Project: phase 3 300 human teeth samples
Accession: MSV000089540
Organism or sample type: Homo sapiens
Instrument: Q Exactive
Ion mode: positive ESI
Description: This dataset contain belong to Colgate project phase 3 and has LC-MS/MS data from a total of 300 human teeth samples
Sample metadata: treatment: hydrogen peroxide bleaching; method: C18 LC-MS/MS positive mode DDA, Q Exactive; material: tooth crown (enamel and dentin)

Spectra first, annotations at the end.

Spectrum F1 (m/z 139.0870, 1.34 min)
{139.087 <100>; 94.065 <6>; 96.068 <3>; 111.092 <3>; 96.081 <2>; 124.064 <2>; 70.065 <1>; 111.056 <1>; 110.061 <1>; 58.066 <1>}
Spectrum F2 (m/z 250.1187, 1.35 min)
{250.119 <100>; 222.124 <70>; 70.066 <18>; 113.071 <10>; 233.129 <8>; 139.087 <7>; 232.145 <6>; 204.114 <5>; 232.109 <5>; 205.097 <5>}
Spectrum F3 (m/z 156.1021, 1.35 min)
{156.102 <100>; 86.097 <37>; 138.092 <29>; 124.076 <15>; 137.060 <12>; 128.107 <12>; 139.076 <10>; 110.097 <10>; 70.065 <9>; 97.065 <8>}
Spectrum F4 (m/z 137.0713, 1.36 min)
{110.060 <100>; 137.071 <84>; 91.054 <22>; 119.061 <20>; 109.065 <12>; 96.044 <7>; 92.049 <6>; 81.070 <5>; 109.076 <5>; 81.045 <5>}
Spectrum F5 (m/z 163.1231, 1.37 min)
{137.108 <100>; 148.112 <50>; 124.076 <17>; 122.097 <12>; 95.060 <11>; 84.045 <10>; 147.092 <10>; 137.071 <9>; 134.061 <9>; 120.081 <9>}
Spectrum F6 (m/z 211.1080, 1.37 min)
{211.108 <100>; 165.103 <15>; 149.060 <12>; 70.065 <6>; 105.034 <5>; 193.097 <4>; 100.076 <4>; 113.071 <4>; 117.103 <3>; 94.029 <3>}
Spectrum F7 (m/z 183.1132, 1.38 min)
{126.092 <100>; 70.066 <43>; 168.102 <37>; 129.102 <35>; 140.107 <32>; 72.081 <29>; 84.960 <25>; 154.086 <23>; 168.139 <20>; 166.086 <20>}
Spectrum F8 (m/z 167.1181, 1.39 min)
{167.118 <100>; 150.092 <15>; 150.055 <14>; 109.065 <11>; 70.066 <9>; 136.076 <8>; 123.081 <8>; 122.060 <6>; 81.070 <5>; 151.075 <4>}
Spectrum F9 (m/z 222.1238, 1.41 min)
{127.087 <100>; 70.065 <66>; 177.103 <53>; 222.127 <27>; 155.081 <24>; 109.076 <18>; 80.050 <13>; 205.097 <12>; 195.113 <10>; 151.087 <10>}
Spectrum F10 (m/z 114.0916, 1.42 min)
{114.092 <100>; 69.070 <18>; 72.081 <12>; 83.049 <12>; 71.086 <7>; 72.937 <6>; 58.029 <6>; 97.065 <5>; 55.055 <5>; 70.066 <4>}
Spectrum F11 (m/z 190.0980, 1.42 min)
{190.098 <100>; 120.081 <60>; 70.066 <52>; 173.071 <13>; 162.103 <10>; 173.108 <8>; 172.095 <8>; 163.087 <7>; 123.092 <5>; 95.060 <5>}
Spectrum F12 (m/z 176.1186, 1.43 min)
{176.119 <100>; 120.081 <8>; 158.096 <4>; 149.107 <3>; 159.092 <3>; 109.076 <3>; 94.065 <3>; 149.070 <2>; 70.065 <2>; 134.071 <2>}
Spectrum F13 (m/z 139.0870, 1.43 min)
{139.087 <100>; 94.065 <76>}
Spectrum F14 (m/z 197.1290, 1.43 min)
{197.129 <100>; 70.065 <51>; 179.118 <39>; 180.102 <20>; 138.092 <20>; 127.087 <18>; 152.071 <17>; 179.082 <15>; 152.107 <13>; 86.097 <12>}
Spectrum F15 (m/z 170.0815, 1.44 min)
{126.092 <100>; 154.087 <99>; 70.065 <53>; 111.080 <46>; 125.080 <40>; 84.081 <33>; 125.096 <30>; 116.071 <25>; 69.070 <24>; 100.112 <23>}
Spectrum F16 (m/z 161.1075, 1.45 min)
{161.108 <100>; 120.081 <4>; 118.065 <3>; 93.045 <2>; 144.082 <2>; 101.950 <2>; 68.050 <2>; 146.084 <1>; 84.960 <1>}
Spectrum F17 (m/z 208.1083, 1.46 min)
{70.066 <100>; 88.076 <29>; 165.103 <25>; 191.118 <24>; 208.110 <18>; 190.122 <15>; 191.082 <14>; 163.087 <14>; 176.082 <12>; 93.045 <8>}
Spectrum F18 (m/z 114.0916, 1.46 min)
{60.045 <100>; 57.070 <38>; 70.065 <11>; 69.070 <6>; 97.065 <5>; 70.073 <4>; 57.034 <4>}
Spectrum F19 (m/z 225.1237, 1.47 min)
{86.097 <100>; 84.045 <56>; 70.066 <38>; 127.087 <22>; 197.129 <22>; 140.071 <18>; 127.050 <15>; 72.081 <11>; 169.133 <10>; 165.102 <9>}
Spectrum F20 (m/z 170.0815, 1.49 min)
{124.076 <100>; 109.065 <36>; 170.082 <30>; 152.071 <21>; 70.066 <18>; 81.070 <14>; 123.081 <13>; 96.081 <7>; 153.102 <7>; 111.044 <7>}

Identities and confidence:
F1 (139.0870): The ion is C7H11N2O+. Estimated probability 1.00.
Assigned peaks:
  58.066 = C3H8N+ (loss of C4H3NO)
  70.065 = C4H8N+ (loss of C3H3NO)
  94.065 = C6H8N+ (loss of CH3NO)
  96.081 = C6H10N+ (loss of HNCO)
  110.061 = C6H8NO+ (loss of CH3N)
  111.056 = C5H7N2O+ (loss of C2H4)
  111.092 = C6H11N2+ (loss of CO)
  124.064 = C6H8N2O+•
  139.087 = C7H11N2O+ (precursor)
F2 (250.1187): The ion is C12H16N3O3+.
Assigned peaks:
  70.066 = C4H8N+
  113.071 = C5H9N2O+
  139.087 = C7H11N2O+
  204.114 = C11H14N3O+ (loss of CH2O2)
  205.097 = C11H13N2O2+ (loss of CH3NO)
  222.124 = C11H16N3O2+ (loss of CO)
  232.109 = C12H14N3O2+ (loss of H2O)
  250.119 = C12H16N3O3+ (precursor)
F3 (156.1021): The ion is C8H14NO2+. Estimated probability 1.00.
Assigned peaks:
  70.065 = C4H8N+ (loss of C4H6O2)
  86.097 = C5H12N+ (loss of C3H2O2)
  97.065 = C6H9O+ (loss of C2H5NO)
  110.097 = C7H12N+ (loss of CH2O2)
  124.076 = C7H10NO+ (loss of CH4O)
  128.107 = C7H14NO+ (loss of CO)
  138.092 = C8H12NO+ (loss of H2O)
  139.076 = C8H11O2+ (loss of NH3)
  156.102 = C8H14NO2+ (precursor)
F4 (137.0713): The ion is C7H9N2O+. Estimated probability 1.00.
Assigned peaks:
  81.045 = C4H5N2+ (loss of C3H4O)
  81.070 = C6H9+ (loss of CN2O)
  92.049 = C6H6N+ (loss of CH3NO)
  96.044 = C5H6NO+ (loss of C2H3N)
  109.076 = C6H9N2+ (loss of CO)
  110.060 = C6H8NO+ (loss of HCN)
  119.061 = C7H7N2+ (loss of H2O)
  137.071 = C7H9N2O+ (precursor)
F5 (163.1231): The ion is C10H15N2+. Estimated probability 0.96.
Assigned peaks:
  95.060 = C5H7N2+ (loss of C5H8)
  120.081 = C8H10N+ (loss of C2H5N)
  122.097 = C8H12N+ (loss of C2H3N)
  137.108 = C8H13N2+ (loss of C2H2)
  147.092 = C9H11N2+ (loss of CH4)
F6 (211.1080): The ion is C10H15N2O3+. Estimated probability 1.00.
Assigned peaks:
  70.065 = C4H8N+
  94.029 = C5H4NO+
  100.076 = C5H10NO+
  105.034 = C7H5O+
  113.071 = C5H9N2O+ (loss of C5H6O2)
  149.060 = C9H9O2+ (loss of CH6N2O)
  165.103 = C9H13N2O+ (loss of CH2O2)
  193.097 = C10H13N2O2+ (loss of H2O)
  211.108 = C10H15N2O3+ (precursor)
F7 (183.1132): Ion formula probably C9H15N2O2+. Estimated probability 0.80.
Assigned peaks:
  70.066 = C4H8N+
  72.081 = C4H10N+
  126.092 = C7H12NO+ (loss of C2H3NO)
  129.102 = C6H13N2O+ (loss of C3H2O)
  140.107 = C8H14NO+ (loss of HNCO)
  154.086 = C8H12NO2+ (loss of CH3N)
  166.086 = C9H12NO2+ (loss of NH3)
F8 (167.1181): The ion is C9H15N2O+. Estimated probability 0.95.
Assigned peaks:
  70.066 = C4H8N+ (loss of C5H7NO)
  81.070 = C6H9+ (loss of C3H6N2O)
  109.065 = C7H9O+ (loss of C2H6N2)
  122.060 = C7H8NO+ (loss of C2H7N)
  123.081 = C8H11O+ (loss of CH4N2)
  136.076 = C8H10NO+ (loss of CH5N)
  150.092 = C9H12NO+ (loss of NH3)
  167.118 = C9H15N2O+ (precursor)
F9 (222.1238): The ion is C11H16N3O2+.
Assigned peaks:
  70.065 = C4H8N+
  80.050 = C5H6N+
  109.076 = C6H9N2+
  127.087 = C6H11N2O+ (loss of C5H5NO)
  151.087 = C8H11N2O+ (loss of C3H5NO)
  155.081 = C7H11N2O2+ (loss of C4H5N)
  177.103 = C10H13N2O+ (loss of CH3NO)
  195.113 = C10H15N2O2+ (loss of HCN)
  205.097 = C11H13N2O2+ (loss of NH3)
F10 (114.0916): The ion is C6H12NO+.
Assigned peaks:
  55.055 = C4H7+ (loss of C2H5NO)
  58.029 = C2H4NO+ (loss of C4H8)
  69.070 = C5H9+ (loss of CH3NO)
  70.066 = C4H8N+ (loss of C2H4O)
  71.086 = C5H11+ (loss of HNCO)
  72.081 = C4H10N+ (loss of C2H2O)
  83.049 = C5H7O+ (loss of CH5N)
  97.065 = C6H9O+ (loss of NH3)
  114.092 = C6H12NO+ (precursor)
F11 (190.0980): The ion is C10H12N3O+.
Assigned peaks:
  70.066 = C4H8N+
  95.060 = C5H7N2+ (loss of C5H5NO)
  120.081 = C8H10N+ (loss of C2H2N2O)
  123.092 = C7H11N2+ (loss of C3HNO)
  162.103 = C9H12N3+ (loss of CO)
  163.087 = C9H11N2O+ (loss of HCN)
  173.071 = C10H9N2O+ (loss of NH3)
  190.098 = C10H12N3O+ (precursor)
F12 (176.1186): The ion is C10H14N3+.
Assigned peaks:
  70.065 = C4H8N+
  94.065 = C6H8N+ (loss of C4H6N2)
  109.076 = C6H9N2+ (loss of C4H5N)
  120.081 = C8H10N+ (loss of C2H4N2)
  134.071 = C7H8N3+ (loss of C3H6)
  149.107 = C9H13N2+ (loss of HCN)
  159.092 = C10H11N2+ (loss of NH3)
  176.119 = C10H14N3+ (precursor)
F13 (139.0870): The ion is C7H11N2O+. Estimated probability 1.00.
Assigned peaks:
  94.065 = C6H8N+ (loss of CH3NO)
  139.087 = C7H11N2O+ (precursor)
F14 (197.1290): The ion is C10H17N2O2+.
Assigned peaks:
  70.065 = C4H8N+
  86.097 = C5H12N+
  127.087 = C6H11N2O+ (loss of C4H6O)
  138.092 = C8H12NO+ (loss of C2H5NO)
  152.071 = C8H10NO2+ (loss of C2H7N)
  152.107 = C9H14NO+ (loss of CH3NO)
  179.118 = C10H15N2O+ (loss of H2O)
  180.102 = C10H14NO2+ (loss of NH3)
  197.129 = C10H17N2O2+ (precursor)
F15 (170.0815): The ion is C8H12NO3+.
Assigned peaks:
  69.070 = C5H9+
  70.065 = C4H8N+
  84.081 = C5H10N+ (loss of C3H2O3)
  111.080 = C7H11O+ (loss of CHNO2)
  116.071 = C5H10NO2+ (loss of C3H2O)
  126.092 = C7H12NO+ (loss of CO2)
F16 (161.1075): The ion is C10H13N2+.
Assigned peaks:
  68.050 = C4H6N+ (loss of C6H7N)
  93.045 = C5H5N2+ (loss of C5H8)
  118.065 = C8H8N+ (loss of C2H5N)
  120.081 = C8H10N+ (loss of C2H3N)
  144.082 = C10H10N+ (loss of NH3)
  146.084 = C9H10N2+•
  161.108 = C10H13N2+ (precursor)
F17 (208.1083): Ion formula probably C10H14N3O2+.
Assigned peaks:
  70.066 = C4H8N+
  88.076 = C4H10NO+
  93.045 = C5H5N2+
  163.087 = C9H11N2O+ (loss of CH3NO)
  165.103 = C9H13N2O+ (loss of HNCO)
  176.082 = C9H10N3O+ (loss of CH4O)
  191.082 = C10H11N2O2+ (loss of NH3)
  208.110 = C10H14N3O2+ (precursor)
F18 (114.0916): The ion is C6H12NO+.
Assigned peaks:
  57.070 = C4H9+ (loss of C2H3NO)
  60.045 = C2H6NO+ (loss of C4H6)
  69.070 = C5H9+ (loss of CH3NO)
  70.065 = C4H8N+ (loss of C2H4O)
  97.065 = C6H9O+ (loss of NH3)
F19 (225.1237): The ion is C11H17N2O3+. Estimated probability 0.99.
Assigned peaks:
  70.066 = C4H8N+
  72.081 = C4H10N+
  84.045 = C4H6NO+
  86.097 = C5H12N+
  127.050 = C5H7N2O2+ (loss of C6H10O)
  127.087 = C6H11N2O+ (loss of C5H6O2)
  140.071 = C7H10NO2+ (loss of C4H7NO)
  165.102 = C9H13N2O+ (loss of C2H4O2)
  169.133 = C9H17N2O+ (loss of C2O2)
  197.129 = C10H17N2O2+ (loss of CO)
F20 (170.0815): C8H12NO3+; most likely C8H11NO3 as [M+H]+. No structure assigned. Estimated probability 0.91.
Assigned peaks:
  70.066 = C4H8N+
  81.070 = C6H9+ (loss of C2H3NO3)
  96.081 = C6H10N+ (loss of C2H2O3)
  109.065 = C7H9O+ (loss of CH3NO2)
  111.044 = C6H7O2+ (loss of C2H5NO)
  124.076 = C7H10NO+ (loss of CH2O2)
  152.071 = C8H10NO2+ (loss of H2O)
  170.082 = C8H12NO3+ (precursor)
